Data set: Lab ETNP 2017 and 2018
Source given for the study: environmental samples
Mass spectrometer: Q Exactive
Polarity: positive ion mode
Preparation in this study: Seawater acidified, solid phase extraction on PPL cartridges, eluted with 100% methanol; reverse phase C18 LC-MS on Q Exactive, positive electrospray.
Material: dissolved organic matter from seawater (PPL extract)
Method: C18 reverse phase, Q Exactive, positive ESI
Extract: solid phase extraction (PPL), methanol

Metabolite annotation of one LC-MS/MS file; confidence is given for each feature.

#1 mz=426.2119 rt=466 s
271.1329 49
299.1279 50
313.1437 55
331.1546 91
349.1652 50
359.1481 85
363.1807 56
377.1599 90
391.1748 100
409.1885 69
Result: C21H32NO8+; most likely C21H28O8 as [M+NH4]+. No structure assigned.
Annotated peaks: 391.1748 C21H27O7+ loss of H2O + NH3; 377.1599 C20H25O7+ loss of CH7NO; 363.1807 C20H27O6+ loss of CH5NO2; 359.1481 C20H23O6+ loss of CH9NO2; 349.1652 C19H25O6+ loss of C2H7NO2; 331.1546 C19H23O5+ loss of C2H9NO3; 313.1437 C19H21O4+ loss of C2H11NO4; 299.1279 C18H19O4+ loss of C3H13NO4

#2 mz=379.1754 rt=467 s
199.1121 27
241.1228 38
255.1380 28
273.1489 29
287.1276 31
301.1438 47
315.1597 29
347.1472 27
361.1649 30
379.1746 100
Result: C20H27O7+; most likely C20H26O7 as [M+H]+. No structure assigned.
Annotated peaks: 379.1746 C20H27O7+ precursor; 361.1649 C20H25O6+ loss of H2O; 315.1597 C19H23O4+ loss of CH2O2 + H2O; 301.1438 C18H21O4+ loss of C2H6O3; 287.1276 C17H19O4+ loss of C3H8O3; 273.1489 C17H21O3+ loss of C3H6O4; 255.1380 C17H19O2+ loss of C3H8O5; 241.1228 C16H17O2+ loss of C4H10O5; 199.1121 C14H15O+ loss of C6H12O6

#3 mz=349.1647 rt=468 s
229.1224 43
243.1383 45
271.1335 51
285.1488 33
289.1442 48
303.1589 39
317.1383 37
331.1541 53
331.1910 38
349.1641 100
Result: The ion is C19H25O6+.
Annotated peaks: 349.1641 C19H25O6+ precursor; 331.1541 C19H23O5+ loss of H2O; 317.1383 C18H21O5+ loss of CH4O; 303.1589 C18H23O4+ loss of CH2O2; 289.1442 C17H21O4+ loss of C2H4O2; 285.1488 C18H21O3+ loss of CH2O2 + H2O; 271.1335 C17H19O3+ loss of C2H6O3; 243.1383 C16H19O2+ loss of C3H6O4; 229.1224 C15H17O2+ loss of C4H8O4

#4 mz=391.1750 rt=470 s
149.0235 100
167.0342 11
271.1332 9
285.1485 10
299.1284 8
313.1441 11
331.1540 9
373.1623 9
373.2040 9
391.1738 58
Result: The ion is C21H27O7+.
Annotated peaks: 391.1738 C21H27O7+ precursor; 331.1540 C19H23O5+ loss of C2H4O2; 313.1441 C19H21O4+ loss of C2H6O3; 299.1284 C18H19O4+ loss of C3H8O3; 285.1485 C18H21O3+ loss of C3H6O4; 271.1332 C17H19O3+ loss of C4H8O4; 167.0342 C8H7O4+; 149.0235 C8H5O3+

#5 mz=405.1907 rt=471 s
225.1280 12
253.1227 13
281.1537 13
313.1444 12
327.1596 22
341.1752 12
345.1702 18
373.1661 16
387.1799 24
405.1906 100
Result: C22H29O7+; most likely C22H28O7 as [M+H]+. No structure assigned.
Annotated peaks: 405.1906 C22H29O7+ precursor; 387.1799 C22H27O6+ loss of H2O; 345.1702 C20H25O5+ loss of C2H4O2; 341.1752 C21H25O4+ loss of CH2O2 + H2O; 327.1596 C20H23O4+ loss of C2H6O3; 313.1444 C19H21O4+ loss of C3H8O3; 281.1537 C19H21O2+ loss of C3H8O5; 253.1227 C17H17O2+ loss of C5H12O5; 225.1280 C16H17O+ loss of C6H12O6

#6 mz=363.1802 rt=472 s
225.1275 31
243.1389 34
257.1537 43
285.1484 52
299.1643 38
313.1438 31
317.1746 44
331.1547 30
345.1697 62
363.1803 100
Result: C20H27O6+; most likely C20H26O6 as [M+H]+. No structure assigned.
Annotated peaks: 363.1803 C20H27O6+ precursor; 345.1697 C20H25O5+ loss of H2O; 331.1547 C19H23O5+ loss of CH4O; 317.1746 C19H25O4+ loss of CH2O2; 313.1438 C19H21O4+ loss of CH6O2; 299.1643 C19H23O3+ loss of CH2O2 + H2O; 285.1484 C18H21O3+ loss of C2H6O3; 257.1537 C17H21O2+ loss of C3H6O4; 243.1389 C16H19O2+ loss of C4H8O4; 225.1275 C16H17O+ loss of C4H10O5

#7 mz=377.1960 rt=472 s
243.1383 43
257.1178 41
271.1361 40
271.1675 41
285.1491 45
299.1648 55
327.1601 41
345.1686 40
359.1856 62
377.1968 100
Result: C21H29O6+; most likely C21H28O6 as [M+H]+. No structure assigned.
Annotated peaks: 377.1968 C21H29O6+ precursor; 359.1856 C21H27O5+ loss of H2O; 327.1601 C20H23O4+ loss of CH6O2; 299.1648 C19H23O3+ loss of C2H6O3; 285.1491 C18H21O3+ loss of C3H8O3; 257.1178 C16H17O3+ loss of C5H12O3; 243.1383 C16H19O2+ loss of C5H10O4

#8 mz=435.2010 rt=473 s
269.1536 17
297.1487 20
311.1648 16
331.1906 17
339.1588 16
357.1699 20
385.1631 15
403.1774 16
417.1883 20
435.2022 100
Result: The ion is C23H31O8+.
Annotated peaks: 435.2022 C23H31O8+ precursor; 357.1699 C21H25O5+ loss of C2H6O3; 339.1588 C21H23O4+ loss of C2H8O4; 331.1906 C20H27O4+ loss of C3H4O4; 311.1648 C20H23O3+ loss of C3H8O5; 297.1487 C19H21O3+ loss of C4H10O5; 269.1536 C18H21O2+ loss of C5H10O6

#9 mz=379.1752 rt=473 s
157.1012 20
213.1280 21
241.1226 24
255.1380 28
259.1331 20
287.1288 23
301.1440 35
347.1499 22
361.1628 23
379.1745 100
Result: C20H27O7+; most likely C20H26O7 as [M+H]+. No structure assigned.
Annotated peaks: 379.1745 C20H27O7+ precursor; 347.1499 C19H23O6+ loss of CH4O; 301.1440 C18H21O4+ loss of C2H6O3; 287.1288 C17H19O4+ loss of C3H8O3; 259.1331 C16H19O3+ loss of C4H8O4; 255.1380 C17H19O2+ loss of C3H8O5; 241.1226 C16H17O2+ loss of C4H10O5; 213.1280 C15H17O+ loss of C5H10O6; 157.1012 C12H13+

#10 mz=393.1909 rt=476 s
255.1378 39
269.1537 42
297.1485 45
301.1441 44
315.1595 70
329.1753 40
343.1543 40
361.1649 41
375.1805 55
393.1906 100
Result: C21H29O7+; most likely C21H28O7 as [M+H]+. No structure assigned.
Annotated peaks: 393.1906 C21H29O7+ precursor; 375.1805 C21H27O6+ loss of H2O; 361.1649 C20H25O6+ loss of CH4O; 343.1543 C20H23O5+ loss of CH6O2; 329.1753 C20H25O4+ loss of CH2O2 + H2O; 315.1595 C19H23O4+ loss of C2H6O3; 301.1441 C18H21O4+ loss of C3H8O3; 297.1485 C19H21O3+ loss of C2H8O4; 269.1537 C18H21O2+ loss of C3H8O5; 255.1378 C17H19O2+ loss of C4H10O5

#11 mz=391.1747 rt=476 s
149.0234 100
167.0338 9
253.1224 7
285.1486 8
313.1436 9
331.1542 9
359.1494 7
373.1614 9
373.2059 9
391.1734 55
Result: The ion is C21H27O7+.
Annotated peaks: 391.1734 C21H27O7+ precursor; 359.1494 C20H23O6+ loss of CH4O; 331.1542 C19H23O5+ loss of C2H4O2; 313.1436 C19H21O4+ loss of C2H6O3; 285.1486 C18H21O3+ loss of C3H6O4; 253.1224 C17H17O2+ loss of C4H10O5; 167.0338 C8H7O4+; 149.0234 C8H5O3+

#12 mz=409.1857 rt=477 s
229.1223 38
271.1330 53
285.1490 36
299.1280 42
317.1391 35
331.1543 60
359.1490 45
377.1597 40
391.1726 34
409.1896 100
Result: Unassigned.

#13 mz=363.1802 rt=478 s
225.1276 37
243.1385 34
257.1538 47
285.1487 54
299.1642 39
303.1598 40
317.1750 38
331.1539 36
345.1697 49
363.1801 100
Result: The ion is C20H27O6+.
Annotated peaks: 363.1801 C20H27O6+ precursor; 345.1697 C20H25O5+ loss of H2O; 331.1539 C19H23O5+ loss of CH4O; 317.1750 C19H25O4+ loss of CH2O2; 303.1598 C18H23O4+ loss of C2H4O2; 299.1642 C19H23O3+ loss of CH2O2 + H2O; 285.1487 C18H21O3+ loss of C2H6O3; 257.1538 C17H21O2+ loss of C3H6O4; 243.1385 C16H19O2+ loss of C4H8O4; 225.1276 C16H17O+ loss of C4H10O5

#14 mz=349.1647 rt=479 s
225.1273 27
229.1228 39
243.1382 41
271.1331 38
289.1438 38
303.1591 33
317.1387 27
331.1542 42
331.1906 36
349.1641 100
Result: The ion is C19H25O6+.
Annotated peaks: 349.1641 C19H25O6+ precursor; 331.1542 C19H23O5+ loss of H2O; 317.1387 C18H21O5+ loss of CH4O; 303.1591 C18H23O4+ loss of CH2O2; 289.1438 C17H21O4+ loss of C2H4O2; 271.1331 C17H19O3+ loss of C2H6O3; 243.1382 C16H19O2+ loss of C3H6O4; 229.1228 C15H17O2+ loss of C4H8O4; 225.1273 C16H17O+ loss of C3H8O5

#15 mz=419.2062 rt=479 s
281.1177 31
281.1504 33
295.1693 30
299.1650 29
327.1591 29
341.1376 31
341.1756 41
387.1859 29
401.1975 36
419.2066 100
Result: The ion is C23H31O7+. Likely class: Prenol lipids.
Annotated peaks: 419.2066 C23H31O7+ precursor; 341.1756 C21H25O4+ loss of C2H6O3; 341.1376 C20H21O5+ loss of C3H10O2; 327.1591 C20H23O4+ loss of C3H8O3; 299.1650 C19H23O3+ loss of C4H8O4; 295.1693 C20H23O2+ loss of C3H8O5

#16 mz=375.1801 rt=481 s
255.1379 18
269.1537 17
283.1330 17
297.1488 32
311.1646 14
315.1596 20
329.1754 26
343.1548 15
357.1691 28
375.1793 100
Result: The ion is C21H27O6+.
Annotated peaks: 375.1793 C21H27O6+ precursor; 357.1691 C21H25O5+ loss of H2O; 343.1548 C20H23O5+ loss of CH4O; 329.1754 C20H25O4+ loss of CH2O2; 315.1596 C19H23O4+ loss of C2H4O2; 311.1646 C20H23O3+ loss of CH2O2 + H2O; 297.1488 C19H21O3+ loss of C2H6O3; 283.1330 C18H19O3+ loss of C3H8O3; 269.1537 C18H21O2+ loss of C3H6O4; 255.1379 C17H19O2+ loss of C4H8O4

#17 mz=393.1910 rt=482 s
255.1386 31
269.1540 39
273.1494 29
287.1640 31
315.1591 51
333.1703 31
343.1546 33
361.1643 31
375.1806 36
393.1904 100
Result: C21H29O7+; most likely C21H28O7 as [M+H]+. No structure assigned.
Annotated peaks: 393.1904 C21H29O7+ precursor; 375.1806 C21H27O6+ loss of H2O; 361.1643 C20H25O6+ loss of CH4O; 343.1546 C20H23O5+ loss of CH6O2; 333.1703 C19H25O5+ loss of C2H4O2; 315.1591 C19H23O4+ loss of C2H6O3; 287.1640 C18H23O3+ loss of C3H6O4; 273.1494 C17H21O3+ loss of C4H8O4; 269.1540 C18H21O2+ loss of C3H8O5; 255.1386 C17H19O2+ loss of C4H10O5

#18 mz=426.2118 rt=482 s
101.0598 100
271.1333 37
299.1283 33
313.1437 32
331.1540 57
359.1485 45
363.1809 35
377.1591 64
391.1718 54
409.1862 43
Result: C21H32NO8+; most likely C21H28O8 as [M+NH4]+. No structure assigned.
Annotated peaks: 409.1862 C21H29O8+ loss of NH3; 377.1591 C20H25O7+ loss of CH7NO; 363.1809 C20H27O6+ loss of CH5NO2; 359.1485 C20H23O6+ loss of CH9NO2; 331.1540 C19H23O5+ loss of C2H9NO3; 313.1437 C19H21O4+ loss of C2H11NO4; 299.1283 C18H19O4+ loss of C3H13NO4; 101.0598 C5H9O2+

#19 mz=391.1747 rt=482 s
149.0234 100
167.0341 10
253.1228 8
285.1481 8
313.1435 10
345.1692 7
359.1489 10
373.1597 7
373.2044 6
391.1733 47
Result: The ion is C21H27O7+.
Annotated peaks: 391.1733 C21H27O7+ precursor; 359.1489 C20H23O6+ loss of CH4O; 345.1692 C20H25O5+ loss of CH2O2; 313.1435 C19H21O4+ loss of C2H6O3; 285.1481 C18H21O3+ loss of C3H6O4; 253.1228 C17H17O2+ loss of C4H10O5; 167.0341 C8H7O4+; 149.0234 C8H5O3+

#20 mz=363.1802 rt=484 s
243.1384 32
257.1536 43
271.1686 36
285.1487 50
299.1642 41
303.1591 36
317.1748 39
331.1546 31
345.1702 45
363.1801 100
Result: The ion is C20H27O6+.
Annotated peaks: 363.1801 C20H27O6+ precursor; 345.1702 C20H25O5+ loss of H2O; 331.1546 C19H23O5+ loss of CH4O; 317.1748 C19H25O4+ loss of CH2O2; 303.1591 C18H23O4+ loss of C2H4O2; 299.1642 C19H23O3+ loss of CH2O2 + H2O; 285.1487 C18H21O3+ loss of C2H6O3; 271.1686 C18H23O2+ loss of C2H4O4; 257.1536 C17H21O2+ loss of C3H6O4; 243.1384 C16H19O2+ loss of C4H8O4

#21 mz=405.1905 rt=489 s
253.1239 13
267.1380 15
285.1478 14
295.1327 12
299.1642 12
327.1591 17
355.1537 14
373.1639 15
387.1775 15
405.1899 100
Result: The ion is C22H29O7+.
Annotated peaks: 405.1899 C22H29O7+ precursor; 373.1639 C21H25O6+ loss of CH4O; 355.1537 C21H23O5+ loss of CH6O2; 327.1591 C20H23O4+ loss of C2H6O3; 299.1642 C19H23O3+ loss of C3H6O4; 295.1327 C19H19O3+ loss of C3H10O4; 285.1478 C18H21O3+ loss of C4H8O4; 267.1380 C18H19O2+ loss of C4H10O5

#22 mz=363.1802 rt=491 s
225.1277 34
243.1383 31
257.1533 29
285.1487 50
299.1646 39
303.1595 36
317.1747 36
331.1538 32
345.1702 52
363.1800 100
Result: The ion is C20H27O6+.
Annotated peaks: 363.1800 C20H27O6+ precursor; 345.1702 C20H25O5+ loss of H2O; 331.1538 C19H23O5+ loss of CH4O; 317.1747 C19H25O4+ loss of CH2O2; 303.1595 C18H23O4+ loss of C2H4O2; 299.1646 C19H23O3+ loss of CH2O2 + H2O; 285.1487 C18H21O3+ loss of C2H6O3; 257.1533 C17H21O2+ loss of C3H6O4; 243.1383 C16H19O2+ loss of C4H8O4; 225.1277 C16H17O+ loss of C4H10O5

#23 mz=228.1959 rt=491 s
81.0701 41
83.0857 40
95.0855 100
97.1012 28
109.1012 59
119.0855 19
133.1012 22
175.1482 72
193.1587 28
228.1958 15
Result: The ion is C13H26NO2+. Likely class: Fatty Acyls.
Annotated peaks: 228.1958 C13H26NO2+ precursor; 193.1587 C13H21O+ loss of H2O + NH3; 175.1482 C13H19+ loss of 2 H2O + NH3; 133.1012 C10H13+ loss of C3H13NO2; 119.0855 C9H11+ loss of C4H15NO2; 109.1012 C8H13+ loss of C5H13NO2; 97.1012 C7H13+ loss of C6H13NO2; 95.0855 C7H11+ loss of C6H15NO2; 83.0857 C6H11+ loss of C7H15NO2; 81.0701 C6H9+ loss of C7H17NO2

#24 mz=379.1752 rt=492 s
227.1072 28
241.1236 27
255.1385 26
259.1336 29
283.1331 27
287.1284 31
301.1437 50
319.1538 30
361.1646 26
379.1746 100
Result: C20H27O7+; most likely C20H26O7 as [M+H]+. No structure assigned.
Annotated peaks: 379.1746 C20H27O7+ precursor; 361.1646 C20H25O6+ loss of H2O; 319.1538 C18H23O5+ loss of C2H4O2; 301.1437 C18H21O4+ loss of C2H6O3; 287.1284 C17H19O4+ loss of C3H8O3; 283.1331 C18H19O3+ loss of C2H8O4; 259.1336 C16H19O3+ loss of C4H8O4; 255.1385 C17H19O2+ loss of C3H8O5; 227.1072 C15H15O2+ loss of C5H12O5

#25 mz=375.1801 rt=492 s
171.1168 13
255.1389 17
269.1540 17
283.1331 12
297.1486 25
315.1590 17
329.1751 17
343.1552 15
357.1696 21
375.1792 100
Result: The ion is C21H27O6+.
Annotated peaks: 375.1792 C21H27O6+ precursor; 357.1696 C21H25O5+ loss of H2O; 329.1751 C20H25O4+ loss of CH2O2; 315.1590 C19H23O4+ loss of C2H4O2; 297.1486 C19H21O3+ loss of C2H6O3; 283.1331 C18H19O3+ loss of C3H8O3; 269.1540 C18H21O2+ loss of C3H6O4; 255.1389 C17H19O2+ loss of C4H8O4; 171.1168 C13H15+

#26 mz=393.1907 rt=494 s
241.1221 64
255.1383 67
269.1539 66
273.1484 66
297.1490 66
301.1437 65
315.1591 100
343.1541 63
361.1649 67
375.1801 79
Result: Unknown.

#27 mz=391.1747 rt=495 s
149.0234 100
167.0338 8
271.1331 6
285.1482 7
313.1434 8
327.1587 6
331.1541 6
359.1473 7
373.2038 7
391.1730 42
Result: The ion is C21H27O7+.
Annotated peaks: 391.1730 C21H27O7+ precursor; 331.1541 C19H23O5+ loss of C2H4O2; 327.1587 C20H23O4+ loss of CH2O2 + H2O; 313.1434 C19H21O4+ loss of C2H6O3; 285.1482 C18H21O3+ loss of C3H6O4; 271.1331 C17H19O3+ loss of C4H8O4; 167.0338 C8H7O4+; 149.0234 C8H5O3+

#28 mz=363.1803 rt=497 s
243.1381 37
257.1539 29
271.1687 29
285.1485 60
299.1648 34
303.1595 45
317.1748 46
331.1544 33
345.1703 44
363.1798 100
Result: C20H27O6+; most likely C20H26O6 as [M+H]+. No structure assigned.
Annotated peaks: 363.1798 C20H27O6+ precursor; 345.1703 C20H25O5+ loss of H2O; 331.1544 C19H23O5+ loss of CH4O; 317.1748 C19H25O4+ loss of CH2O2; 303.1595 C18H23O4+ loss of C2H4O2; 299.1648 C19H23O3+ loss of CH2O2 + H2O; 285.1485 C18H21O3+ loss of C2H6O3; 271.1687 C18H23O2+ loss of C2H4O4; 257.1539 C17H21O2+ loss of C3H6O4; 243.1381 C16H19O2+ loss of C4H8O4

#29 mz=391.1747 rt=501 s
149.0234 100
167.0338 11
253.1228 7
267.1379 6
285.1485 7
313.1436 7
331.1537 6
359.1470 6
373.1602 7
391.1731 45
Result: The ion is C21H27O7+.
Annotated peaks: 391.1731 C21H27O7+ precursor; 331.1537 C19H23O5+ loss of C2H4O2; 313.1436 C19H21O4+ loss of C2H6O3; 285.1485 C18H21O3+ loss of C3H6O4; 267.1379 C18H19O2+ loss of C3H8O5; 253.1228 C17H17O2+ loss of C4H10O5; 167.0338 C8H7O4+; 149.0234 C8H5O3+

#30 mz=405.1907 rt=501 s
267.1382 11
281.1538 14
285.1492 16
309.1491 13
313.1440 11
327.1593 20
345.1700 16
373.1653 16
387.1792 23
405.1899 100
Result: The ion is C22H29O7+.
Annotated peaks: 405.1899 C22H29O7+ precursor; 387.1792 C22H27O6+ loss of H2O; 373.1653 C21H25O6+ loss of CH4O; 345.1700 C20H25O5+ loss of C2H4O2; 327.1593 C20H23O4+ loss of C2H6O3; 313.1440 C19H21O4+ loss of C3H8O3; 309.1491 C20H21O3+ loss of C2H8O4; 285.1492 C18H21O3+ loss of C4H8O4; 281.1538 C19H21O2+ loss of C3H8O5; 267.1382 C18H19O2+ loss of C4H10O5
